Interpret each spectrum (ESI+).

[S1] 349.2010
moderate at m/z 81.070 [C6H9+] 105.070 [C8H9+] 159.117 [C12H15+] 331.153.
intense at m/z 95.085 [C7H11+] 107.086 [C8H11+] 151.075 [C9H11O2+] 313.180 [C20H25O3+] 331.191 [C20H27O4+] 349.202 [C20H29O5+ precursor].
Result: Ion formula C20H29O5+; adduct and structure open. Retention time: 8.0 min.

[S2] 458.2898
faint at m/z 192.138 [C12H18NO+].
moderate at m/z 95.086 [C7H11+] 145.101 [C11H13+] 157.101 [C12H13+] 251.143 [C18H19O+] 269.154 [C18H21O2+] 297.149 [C19H21O3+] 315.159 [C19H23O4+] 333.170 [C19H25O5+].
intense at m/z 458.291 [C27H40NO5+ precursor].
Result: Ion formula C27H40NO5+; adduct and structure open. Retention time: 7.9 min.

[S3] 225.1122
faint at m/z 95.049 [C6H7O+] 119.086 [C9H11+] 123.080 [C8H11O+] 161.132 193.086 [C11H13O3+] 207.138 225.112 [C12H17O4+ precursor].
moderate at m/z 105.033 [C7H5O+].
intense at m/z 149.060 [C9H9O2+] 151.075 [C9H11O2+].
Result: Ion formula C12H17O4+; adduct and structure open. Retention time: 7.9 min.

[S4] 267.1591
moderate at m/z 93.070 [C7H9+] 95.086 [C7H11+] 97.065 [C6H9O+] 189.127 [C13H17O+] 193.122 [C12H17O2+] 217.123 [C14H17O2+] 249.148 [C15H21O3+].
intense at m/z 207.138 [C13H19O2+] 235.133 [C14H19O3+] 267.159 [C15H23O4+ precursor].
Result: Ion formula C15H23O4+; adduct and structure open. Retention time: 7.9 min.

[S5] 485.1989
faint at m/z 195.063 [C8H12NaO4+] 281.100 [C12H18NaO6+] 299.110 [C12H20NaO7+] 313.126 [C13H22NaO7+] 399.163 [C17H28NaO9+].
moderate at m/z 209.079 [C9H14NaO4+] 213.073 [C8H14NaO5+] 295.115 [C13H20NaO6+] 381.153 [C17H26NaO8+].
intense at m/z 485.199 [C21H34NaO11+ precursor].
Result: Ion C21H34NaO11+, likely [M+Na]+ of C21H34O11; structure open. Likely class: Carboxylic acids and derivatives. Retention time: 7.9 min.
Chance of each structure for C21H34O11 [M+Na]+: COC(=O)CC(C)OC(=O)CC(C)OC(=O)CC(C)OC(=O)CC(C)OC(=O)CC(C)O (in silico) (13%) | other (87%)

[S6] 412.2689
moderate at m/z 131.086 [C10H11+] 145.101 [C11H13+] 155.107 [C9H15O2+] 163.112 [C11H15O+] 191.107 [C12H15O2+] 205.122 [C13H17O2+].
intense at m/z 109.101 [C8H13+] 145.086 [C7H13O3+] 172.133 [C9H18NO2+] 173.117 [C9H17O3+].
Result: Tentative composition C22H38NO6+. Retention time: 7.9 min.

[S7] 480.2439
faint at m/z 105.055 [C4H9O3+] 187.097 [C9H15O4+] 191.091 [C8H15O5+].
moderate at m/z 101.060 [C5H9O2+] 169.086 [C9H13O3+] 173.081 [C8H13O4+] 273.133 [C13H21O6+].
intense at m/z 83.049 [C5H7O+] 87.044 [C4H7O2+] 155.070 [C8H11O3+].
Result: Ion C21H38NO11+, likely [M+NH4]+ of C21H34O11; structure open. Likely class: Carboxylic acids and derivatives. Retention time: 7.9 min.

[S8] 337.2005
faint at m/z 99.044 [C5H7O2+].
moderate at m/z 97.028 [C5H5O2+] 151.075 [C9H11O2+] 153.091 [C9H13O2+] 189.127 [C13H17O+] 207.138 [C13H19O2+] 301.227 319.237.
intense at m/z 235.133 [C14H19O3+] 337.201 [C19H29O5+ precursor].
Result: Ion formula C19H29O5+; adduct and structure open. Retention time: 8.0 min.

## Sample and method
Source given for the study: environmental samples
MS platform: Q Exactive
Study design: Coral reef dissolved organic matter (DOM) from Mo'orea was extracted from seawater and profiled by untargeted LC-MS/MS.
Method: Q Exactive LC-MS/MS, PPL extract
Material: seawater DOM (PPL extract)
Setting: coral reef, Mo'orea
Study: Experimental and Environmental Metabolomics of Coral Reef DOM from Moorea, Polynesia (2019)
Keywords: Dissolved organic matter, DOM, Marine metabolomics, Coral reef
